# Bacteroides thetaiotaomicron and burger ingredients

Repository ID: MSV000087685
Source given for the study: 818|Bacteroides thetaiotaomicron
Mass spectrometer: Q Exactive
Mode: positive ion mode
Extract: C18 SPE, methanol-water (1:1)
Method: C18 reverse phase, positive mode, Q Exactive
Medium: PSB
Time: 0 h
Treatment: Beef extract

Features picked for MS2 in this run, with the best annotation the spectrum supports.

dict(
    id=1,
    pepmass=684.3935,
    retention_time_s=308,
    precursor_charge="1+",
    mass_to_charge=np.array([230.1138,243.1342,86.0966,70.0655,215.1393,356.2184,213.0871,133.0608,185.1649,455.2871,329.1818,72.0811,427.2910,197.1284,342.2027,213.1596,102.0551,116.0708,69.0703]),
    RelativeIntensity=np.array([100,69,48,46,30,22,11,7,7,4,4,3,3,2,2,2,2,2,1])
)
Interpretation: Ion C31H54N7O10+, likely [M+H]+ of C31H53N7O10; structure open. Class: Carboxylic acids and derivatives. Estimated probability 0.98.
Peaks: m/z 243.1342 C11H19N2O4+ | m/z 230.1138 C9H16N3O4+ | m/z 215.1393 C10H19N2O3+ | m/z 213.0871 C9H13N2O4+ | m/z 185.1649 C10H21N2O+ | m/z 133.0608 C4H9N2O3+ | m/z 86.0966 C5H12N+ | m/z 70.0655 C4H8N+

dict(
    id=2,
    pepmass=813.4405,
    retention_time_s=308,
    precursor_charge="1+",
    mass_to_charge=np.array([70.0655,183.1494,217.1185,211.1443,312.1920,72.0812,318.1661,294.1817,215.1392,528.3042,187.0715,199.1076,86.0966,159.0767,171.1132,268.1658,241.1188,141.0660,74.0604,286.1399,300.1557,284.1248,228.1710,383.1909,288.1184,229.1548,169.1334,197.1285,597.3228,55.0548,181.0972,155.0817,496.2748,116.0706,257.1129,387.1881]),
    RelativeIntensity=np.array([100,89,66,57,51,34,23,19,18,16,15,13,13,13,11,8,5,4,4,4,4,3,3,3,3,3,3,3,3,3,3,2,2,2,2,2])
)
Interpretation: Ion C36H61N8O13+, likely [M+H]+ of C36H60N8O13; structure open. Class: Polypeptides. Estimated probability 0.98.
Peaks: m/z 318.1661 C13H24N3O6+ | m/z 312.1920 C15H26N3O4+ | m/z 294.1817 C15H24N3O3+ | m/z 268.1658 C13H22N3O3+ | m/z 241.1188 C11H17N2O4+ | m/z 217.1185 C9H17N2O4+ | m/z 215.1392 C10H19N2O3+ | m/z 211.1443 C11H19N2O2+ | m/z 199.1076 C9H15N2O3+ | m/z 187.0715 C7H11N2O4+ | m/z 183.1494 C10H19N2O+ | m/z 171.1132 C8H15N2O2+ | m/z 159.0767 C6H11N2O3+ | m/z 86.0966 C5H12N+ | m/z 72.0812 C4H10N+ | m/z 70.0655 C4H8N+

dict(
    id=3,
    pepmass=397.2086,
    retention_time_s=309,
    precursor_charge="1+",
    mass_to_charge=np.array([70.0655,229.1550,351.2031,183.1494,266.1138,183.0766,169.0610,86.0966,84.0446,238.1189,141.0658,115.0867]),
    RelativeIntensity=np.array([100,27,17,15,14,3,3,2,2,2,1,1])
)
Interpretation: Ion C18H29N4O6+, likely [M+H]+ of C18H28N4O6; structure open. Estimated probability 0.91.
Structure candidates for C18H28N4O6 [M+H]+, most likely first: CCC(C)C(NC(=O)C1CCCN1C(=O)CNC(=O)C1CCC(=O)N1)C(=O)O (in silico): 11% | CC(C)CC(NC(=O)C1CCCN1C(=O)CNC(=O)C1CCC(=O)N1)C(=O)O (in silico): 3% | something else: 86%
Peaks: m/z 351.2031 C17H27N4O4+ (loss of CH2O2) | m/z 266.1138 C12H16N3O4+ (loss of C6H13NO2) | m/z 229.1550 C11H21N2O3+ (loss of C7H8N2O3) | m/z 183.1494 C10H19N2O+ | m/z 70.0655 C4H8N+

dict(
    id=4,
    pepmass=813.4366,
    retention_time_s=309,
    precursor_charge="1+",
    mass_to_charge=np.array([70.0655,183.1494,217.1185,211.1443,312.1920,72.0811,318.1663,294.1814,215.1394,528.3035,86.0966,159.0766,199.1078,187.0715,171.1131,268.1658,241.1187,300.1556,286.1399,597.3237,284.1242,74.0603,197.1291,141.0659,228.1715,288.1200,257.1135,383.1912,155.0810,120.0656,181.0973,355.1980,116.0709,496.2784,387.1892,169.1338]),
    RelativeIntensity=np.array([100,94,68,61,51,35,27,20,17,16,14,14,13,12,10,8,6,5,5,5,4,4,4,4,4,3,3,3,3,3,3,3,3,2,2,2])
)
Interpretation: Ion C36H61N8O13+, likely [M+H]+ of C36H60N8O13; structure open. Class: Polypeptides. Estimated probability 0.98.
Peaks: m/z 318.1663 C13H24N3O6+ | m/z 312.1920 C15H26N3O4+ | m/z 300.1556 C13H22N3O5+ | m/z 294.1814 C15H24N3O3+ | m/z 286.1399 C12H20N3O5+ | m/z 268.1658 C13H22N3O3+ | m/z 241.1187 C11H17N2O4+ | m/z 217.1185 C9H17N2O4+ | m/z 215.1394 C10H19N2O3+ | m/z 211.1443 C11H19N2O2+ | m/z 199.1078 C9H15N2O3+ | m/z 187.0715 C7H11N2O4+ | m/z 183.1494 C10H19N2O+ | m/z 171.1131 C8H15N2O2+ | m/z 159.0766 C6H11N2O3+ | m/z 86.0966 C5H12N+ | m/z 72.0811 C4H10N+ | m/z 70.0655 C4H8N+

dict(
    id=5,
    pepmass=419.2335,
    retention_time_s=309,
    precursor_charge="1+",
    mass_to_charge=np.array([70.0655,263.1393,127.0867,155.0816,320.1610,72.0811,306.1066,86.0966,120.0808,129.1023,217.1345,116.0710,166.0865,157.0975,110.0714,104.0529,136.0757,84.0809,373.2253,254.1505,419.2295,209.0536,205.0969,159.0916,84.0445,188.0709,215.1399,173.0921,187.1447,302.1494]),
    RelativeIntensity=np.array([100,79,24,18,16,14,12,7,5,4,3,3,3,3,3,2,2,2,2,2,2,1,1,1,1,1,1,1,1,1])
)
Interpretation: Best formula C26H30N2O3 as [M+H]+; not identified further.
Peaks: m/z 419.2295 C26H31N2O3+ precursor | m/z 263.1393 C14H19N2O3+ (loss of C12H12) | m/z 155.0816 C7H11N2O2+ | m/z 129.1023 C6H13N2O+ | m/z 127.0867 C6H11N2O+ | m/z 120.0808 C8H10N+ | m/z 86.0966 C5H12N+ | m/z 72.0811 C4H10N+ | m/z 70.0655 C4H8N+

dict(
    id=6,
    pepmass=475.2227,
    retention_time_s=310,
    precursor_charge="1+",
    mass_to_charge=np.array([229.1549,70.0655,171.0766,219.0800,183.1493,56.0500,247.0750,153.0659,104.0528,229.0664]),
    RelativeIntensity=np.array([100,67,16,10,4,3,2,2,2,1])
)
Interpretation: Ion formula C20H35N4O7S+; adduct and structure open. Estimated probability 1.00.
Peaks: m/z 229.1549 C11H21N2O3+ | m/z 183.1493 C10H19N2O+ | m/z 171.0766 C7H11N2O3+ | m/z 70.0655 C4H8N+

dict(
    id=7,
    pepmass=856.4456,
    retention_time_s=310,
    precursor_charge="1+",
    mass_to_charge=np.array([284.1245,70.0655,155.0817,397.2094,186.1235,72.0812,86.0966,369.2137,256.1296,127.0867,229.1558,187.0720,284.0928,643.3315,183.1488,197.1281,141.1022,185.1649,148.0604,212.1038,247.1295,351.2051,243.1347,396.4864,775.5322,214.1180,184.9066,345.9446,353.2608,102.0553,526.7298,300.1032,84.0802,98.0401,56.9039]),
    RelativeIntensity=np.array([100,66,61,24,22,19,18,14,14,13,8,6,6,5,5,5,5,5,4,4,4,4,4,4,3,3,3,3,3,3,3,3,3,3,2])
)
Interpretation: Ion C37H62N9O14+, likely [M+H]+ of C37H61N9O14; structure open. Class: Carboxylic acids and derivatives. Estimated probability 0.96.
Peaks: m/z 284.1245 C12H18N3O5+ | m/z 256.1296 C11H18N3O4+ | m/z 229.1558 C11H21N2O3+ | m/z 212.1038 C9H14N3O3+ | m/z 197.1281 C10H17N2O2+ | m/z 186.1235 C8H16N3O2+ | m/z 185.1649 C10H21N2O+ | m/z 183.1488 C10H19N2O+ | m/z 155.0817 C7H11N2O2+ | m/z 148.0604 C5H10NO4+ | m/z 141.1022 C7H13N2O+ | m/z 127.0867 C6H11N2O+ | m/z 86.0966 C5H12N+ | m/z 72.0812 C4H10N+ | m/z 70.0655 C4H8N+

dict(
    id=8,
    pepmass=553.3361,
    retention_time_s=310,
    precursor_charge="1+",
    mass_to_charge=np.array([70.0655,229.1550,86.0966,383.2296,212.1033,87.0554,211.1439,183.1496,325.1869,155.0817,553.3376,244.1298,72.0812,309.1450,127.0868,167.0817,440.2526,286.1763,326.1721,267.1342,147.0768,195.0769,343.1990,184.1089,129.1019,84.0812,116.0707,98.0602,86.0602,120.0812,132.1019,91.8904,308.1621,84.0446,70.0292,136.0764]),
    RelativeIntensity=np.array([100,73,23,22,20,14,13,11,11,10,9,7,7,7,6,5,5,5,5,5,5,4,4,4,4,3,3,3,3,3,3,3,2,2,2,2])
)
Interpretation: Ion C26H45N6O7+, likely [M+H]+ of C26H44N6O7; structure open. Estimated probability 0.98.
Peaks: m/z 553.3376 C26H45N6O7+ precursor | m/z 383.2296 C18H31N4O5+ (loss of C8H14N2O2) | m/z 343.1990 C15H27N4O5+ | m/z 326.1721 C15H24N3O5+ | m/z 325.1869 C15H25N4O4+ | m/z 309.1450 C15H21N2O5+ | m/z 286.1763 C13H24N3O4+ | m/z 267.1342 C13H19N2O4+ | m/z 244.1298 C10H18N3O4+ | m/z 229.1550 C11H21N2O3+ | m/z 212.1033 C9H14N3O3+ | m/z 211.1439 C11H19N2O2+ | m/z 195.0769 C9H11N2O3+ | m/z 183.1496 C10H19N2O+ | m/z 167.0817 C8H11N2O2+ | m/z 155.0817 C7H11N2O2+ | m/z 147.0768 C5H11N2O3+ | m/z 127.0868 C6H11N2O+ | m/z 87.0554 C3H7N2O+ | m/z 86.0966 C5H12N+ | m/z 72.0812 C4H10N+ | m/z 70.0655 C4H8N+

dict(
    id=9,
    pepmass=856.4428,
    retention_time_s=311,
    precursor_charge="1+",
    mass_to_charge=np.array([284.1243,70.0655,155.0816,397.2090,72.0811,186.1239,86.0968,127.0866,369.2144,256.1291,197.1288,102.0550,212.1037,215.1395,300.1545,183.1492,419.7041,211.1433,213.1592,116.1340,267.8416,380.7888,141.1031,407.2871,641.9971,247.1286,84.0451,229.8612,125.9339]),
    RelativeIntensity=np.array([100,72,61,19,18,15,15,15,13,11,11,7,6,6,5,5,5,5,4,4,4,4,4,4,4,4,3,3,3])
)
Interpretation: Ion C37H62N9O14+, likely [M+H]+ of C37H61N9O14; structure open. Class: Carboxylic acids and derivatives. Estimated probability 0.96.
Peaks: m/z 284.1243 C12H18N3O5+ | m/z 256.1291 C11H18N3O4+ | m/z 215.1395 C10H19N2O3+ | m/z 213.1592 C11H21N2O2+ | m/z 212.1037 C9H14N3O3+ | m/z 197.1288 C10H17N2O2+ | m/z 186.1239 C8H16N3O2+ | m/z 183.1492 C10H19N2O+ | m/z 155.0816 C7H11N2O2+ | m/z 127.0866 C6H11N2O+ | m/z 102.0550 C4H8NO2+ | m/z 86.0968 C5H12N+ | m/z 72.0811 C4H10N+ | m/z 70.0655 C4H8N+

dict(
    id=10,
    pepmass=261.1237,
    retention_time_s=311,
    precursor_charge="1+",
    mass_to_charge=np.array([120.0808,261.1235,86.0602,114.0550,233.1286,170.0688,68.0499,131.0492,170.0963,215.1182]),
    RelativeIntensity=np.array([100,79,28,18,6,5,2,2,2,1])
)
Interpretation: Formula C14H16N2O3, ion [M+H]+. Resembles cyclo(Phe-4-Hyp) (O=C1NC(Cc2ccccc2)C(=O)N2CC(O)CC12) but not peak for peak; possibly an isomer. Alternative with the same formula: cyclo(-L-Phe-D-6-Hyp) (O=C1C(Cc2ccccc2)NC(=O)C2(O)CCCN12). Class: Organic acids and derivatives > Carboxylic acids and derivatives.
Peaks: m/z 261.1235 C14H17N2O3+ precursor | m/z 233.1286 C13H17N2O2+ (loss of CO) | m/z 215.1182 C13H15N2O+ (loss of CH2O2) | m/z 131.0492 C9H7O+ (loss of C5H10N2O2) | m/z 120.0808 C8H10N+ (loss of C6H7NO3) | m/z 114.0550 C5H8NO2+ (loss of C9H9NO)

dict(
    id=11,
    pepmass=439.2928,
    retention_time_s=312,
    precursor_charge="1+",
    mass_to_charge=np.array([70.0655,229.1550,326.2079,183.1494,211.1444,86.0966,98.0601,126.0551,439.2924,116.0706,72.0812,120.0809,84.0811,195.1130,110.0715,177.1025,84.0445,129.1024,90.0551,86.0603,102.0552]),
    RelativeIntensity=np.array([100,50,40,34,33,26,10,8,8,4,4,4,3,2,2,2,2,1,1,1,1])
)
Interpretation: Ion C22H39N4O5+, likely [M+H]+ of C22H38N4O5; structure open. Class: Polypeptides. Estimated probability 1.00.
Structure candidates for C22H38N4O5 [M+H]+, most likely first: CC(C)CC(N)C(=O)N1CCCC1C(=O)N1CCCC1C(=O)NC(CC(C)C)C(=O)O: 4% | CCC(C)C(NC(=O)C1CCCN1C(=O)C1CCCN1C(=O)C(N)CC(C)C)C(=O)O (in silico): 4% | CCC(C)C(N)C(=O)N1CCCC1C(=O)N1CCCC1C(=O)NC(C(=O)O)C(C)CC (in silico): 3% | CCC(C)C(N)C(=O)N1CCCC1C(=O)N1CCCC1C(=O)NC(CC(C)C)C(=O)O (in silico): 3% | something else: 86%
Peaks: m/z 439.2924 C22H39N4O5+ precursor | m/z 326.2079 C16H28N3O4+ (loss of C6H11NO) | m/z 229.1550 C11H21N2O3+ | m/z 211.1444 C11H19N2O2+ | m/z 183.1494 C10H19N2O+ | m/z 126.0551 C6H8NO2+ | m/z 116.0706 C5H10NO2+ | m/z 98.0601 C5H8NO+ | m/z 86.0966 C5H12N+ | m/z 72.0812 C4H10N+ | m/z 70.0655 C4H8N+

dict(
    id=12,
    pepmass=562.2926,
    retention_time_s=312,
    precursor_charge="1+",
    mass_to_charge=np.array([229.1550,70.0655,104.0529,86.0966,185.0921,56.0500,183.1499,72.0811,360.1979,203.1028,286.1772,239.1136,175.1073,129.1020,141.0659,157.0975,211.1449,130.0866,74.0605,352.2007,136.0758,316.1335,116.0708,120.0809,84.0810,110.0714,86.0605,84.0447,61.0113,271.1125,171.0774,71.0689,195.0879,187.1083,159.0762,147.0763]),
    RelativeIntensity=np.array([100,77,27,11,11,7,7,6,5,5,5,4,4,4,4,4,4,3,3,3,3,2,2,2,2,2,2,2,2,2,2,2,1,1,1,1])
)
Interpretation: Ion C24H44N5O8S+, likely [M+H]+ of C24H43N5O8S; structure open. Estimated probability 0.94.
Structure candidates for C24H43N5O8S [M+H]+, most likely first: CSCCC(NC(=O)C(NC(=O)C(N)C(C)O)C(C)O)C(=O)N1CCCC1C(=O)NC(CC(C)C)C(=O)O (in silico): 7% | CCC(C)C(NC(=O)C1CCCN1C(=O)C(CCSC)NC(=O)C(NC(=O)C(N)C(C)O)C(C)O)C(=O)O (in silico): 5% | something else: 88%
Peaks: m/z 286.1772 C13H24N3O4+ | m/z 229.1550 C11H21N2O3+ | m/z 203.1028 C8H15N2O4+ | m/z 185.0921 C8H13N2O3+ | m/z 183.1499 C10H19N2O+ | m/z 175.1073 C7H15N2O3+ | m/z 104.0529 C4H10NS+ | m/z 86.0966 C5H12N+ | m/z 72.0811 C4H10N+ | m/z 70.0655 C4H8N+ | m/z 56.0500 C3H6N+

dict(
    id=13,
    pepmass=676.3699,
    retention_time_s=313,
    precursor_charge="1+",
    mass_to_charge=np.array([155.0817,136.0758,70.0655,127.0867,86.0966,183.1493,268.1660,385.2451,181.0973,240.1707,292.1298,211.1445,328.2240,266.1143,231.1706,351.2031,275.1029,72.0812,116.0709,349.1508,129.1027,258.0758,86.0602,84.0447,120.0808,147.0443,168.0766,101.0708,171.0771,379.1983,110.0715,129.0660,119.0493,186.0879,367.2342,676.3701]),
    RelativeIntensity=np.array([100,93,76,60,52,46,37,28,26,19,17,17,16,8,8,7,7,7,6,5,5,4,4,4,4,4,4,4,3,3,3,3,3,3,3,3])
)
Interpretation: Ion C32H50N7O9+, likely [M+H]+ of C32H49N7O9; structure open. Class: Carboxylic acids and derivatives. Estimated probability 0.91.
Peaks: m/z 676.3701 C32H50N7O9+ precursor | m/z 275.1029 C14H15N2O4+ | m/z 268.1660 C13H22N3O3+ | m/z 258.0758 C14H12NO4+ | m/z 240.1707 C12H22N3O2+ | m/z 231.1706 C11H23N2O3+ | m/z 211.1445 C11H19N2O2+ | m/z 183.1493 C10H19N2O+ | m/z 181.0973 C9H13N2O2+ | m/z 155.0817 C7H11N2O2+ | m/z 136.0758 C8H10NO+ | m/z 129.1027 C6H13N2O+ | m/z 127.0867 C6H11N2O+ | m/z 116.0709 C5H10NO2+ | m/z 86.0966 C5H12N+ | m/z 86.0602 C4H8NO+ | m/z 72.0812 C4H10N+ | m/z 70.0655 C4H8N+

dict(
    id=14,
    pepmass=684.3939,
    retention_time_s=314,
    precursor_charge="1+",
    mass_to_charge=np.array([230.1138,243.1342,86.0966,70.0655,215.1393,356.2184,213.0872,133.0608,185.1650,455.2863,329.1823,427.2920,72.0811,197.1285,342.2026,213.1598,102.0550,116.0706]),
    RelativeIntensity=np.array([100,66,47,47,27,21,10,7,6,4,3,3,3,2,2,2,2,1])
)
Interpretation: Ion C31H54N7O10+, likely [M+H]+ of C31H53N7O10; structure open. Estimated probability 0.98.
Peaks: m/z 243.1342 C11H19N2O4+ | m/z 230.1138 C9H16N3O4+ | m/z 215.1393 C10H19N2O3+ | m/z 213.0872 C9H13N2O4+ | m/z 185.1650 C10H21N2O+ | m/z 133.0608 C4H9N2O3+ | m/z 86.0966 C5H12N+ | m/z 70.0655 C4H8N+

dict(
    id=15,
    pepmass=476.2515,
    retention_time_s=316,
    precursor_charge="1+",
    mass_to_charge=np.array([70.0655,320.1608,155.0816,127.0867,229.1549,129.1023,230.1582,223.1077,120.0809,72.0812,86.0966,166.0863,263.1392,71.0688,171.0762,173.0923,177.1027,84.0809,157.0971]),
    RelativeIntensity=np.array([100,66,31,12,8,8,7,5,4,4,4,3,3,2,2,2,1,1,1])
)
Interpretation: Ion C23H34N5O6+, likely [M+H]+ of C23H33N5O6; structure open. Class: Polypeptides. Estimated probability 1.00.
Structure candidates for C23H33N5O6 [M+H]+, most likely first: CC(C)C(NC(=O)CN)C(=O)N1CCCC1C(=O)NCC(=O)NC(Cc1ccccc1)C(=O)O (in silico): 18% | something else: 82%
Peaks: m/z 320.1608 C16H22N3O4+ (loss of C7H12N2O2) | m/z 229.1549 C11H21N2O3+ | m/z 223.1077 C11H15N2O3+ | m/z 155.0816 C7H11N2O2+ | m/z 129.1023 C6H13N2O+ | m/z 127.0867 C6H11N2O+ | m/z 120.0809 C8H10N+ | m/z 70.0655 C4H8N+

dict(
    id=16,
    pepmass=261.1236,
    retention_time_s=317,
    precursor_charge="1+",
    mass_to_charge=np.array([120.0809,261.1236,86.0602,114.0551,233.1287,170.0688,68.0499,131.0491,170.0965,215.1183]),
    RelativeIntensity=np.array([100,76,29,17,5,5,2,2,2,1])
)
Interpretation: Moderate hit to cyclo(Phe-4-Hyp), O=C1NC(Cc2ccccc2)C(=O)N2CC(O)CC12; C14H16N2O3 as [M+H]+. The formula is firmer than the structure. Alternative with the same formula: cyclo(-L-Phe-D-6-Hyp) (O=C1C(Cc2ccccc2)NC(=O)C2(O)CCCN12). Compound class: Organic acids and derivatives / Carboxylic acids and derivatives.
Peaks: m/z 261.1236 C14H17N2O3+ precursor | m/z 233.1287 C13H17N2O2+ (loss of CO) | m/z 215.1183 C13H15N2O+ (loss of CH2O2) | m/z 131.0491 C9H7O+ (loss of C5H10N2O2) | m/z 120.0809 C8H10N+ (loss of C6H7NO3) | m/z 114.0551 C5H8NO2+ (loss of C9H9NO)

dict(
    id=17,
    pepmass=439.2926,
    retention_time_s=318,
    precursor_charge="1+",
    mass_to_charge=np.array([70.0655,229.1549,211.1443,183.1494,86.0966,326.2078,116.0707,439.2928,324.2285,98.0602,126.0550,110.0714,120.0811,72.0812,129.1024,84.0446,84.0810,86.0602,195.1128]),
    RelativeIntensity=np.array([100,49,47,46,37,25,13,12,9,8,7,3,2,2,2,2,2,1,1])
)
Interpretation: Ion C22H39N4O5+, likely [M+H]+ of C22H38N4O5; structure open. Estimated probability 1.00.
Structure candidates for C22H38N4O5 [M+H]+, most likely first: CC(C)CC(N)C(=O)N1CCCC1C(=O)N1CCCC1C(=O)NC(CC(C)C)C(=O)O: 4% | CCC(C)C(NC(=O)C1CCCN1C(=O)C1CCCN1C(=O)C(N)CC(C)C)C(=O)O (in silico): 4% | CCC(C)C(N)C(=O)N1CCCC1C(=O)N1CCCC1C(=O)NC(C(=O)O)C(C)CC (in silico): 3% | CCC(C)C(N)C(=O)N1CCCC1C(=O)N1CCCC1C(=O)NC(CC(C)C)C(=O)O (in silico): 3% | something else: 86%
Peaks: m/z 439.2928 C22H39N4O5+ precursor | m/z 326.2078 C16H28N3O4+ (loss of C6H11NO) | m/z 324.2285 C17H30N3O3+ (loss of C5H9NO2) | m/z 229.1549 C11H21N2O3+ | m/z 211.1443 C11H19N2O2+ | m/z 183.1494 C10H19N2O+ | m/z 126.0550 C6H8NO2+ | m/z 116.0707 C5H10NO2+ | m/z 98.0602 C5H8NO+ | m/z 86.0966 C5H12N+ | m/z 70.0655 C4H8N+

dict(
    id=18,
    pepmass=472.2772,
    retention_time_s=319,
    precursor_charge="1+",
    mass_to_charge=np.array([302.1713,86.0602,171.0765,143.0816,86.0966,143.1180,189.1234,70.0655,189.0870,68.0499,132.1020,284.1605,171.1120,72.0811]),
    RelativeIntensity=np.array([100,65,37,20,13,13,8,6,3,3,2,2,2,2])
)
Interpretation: Ion C21H38N5O7+, likely [M+H]+ of C21H37N5O7; structure open. Estimated probability 0.97.
Peaks: m/z 302.1713 C13H24N3O5+ (loss of C8H14N2O2) | m/z 189.1234 C8H17N2O3+ | m/z 171.0765 C7H11N2O3+ | m/z 143.1180 C7H15N2O+ | m/z 143.0816 C6H11N2O2+ | m/z 86.0966 C5H12N+ | m/z 86.0602 C4H8NO+ | m/z 70.0655 C4H8N+
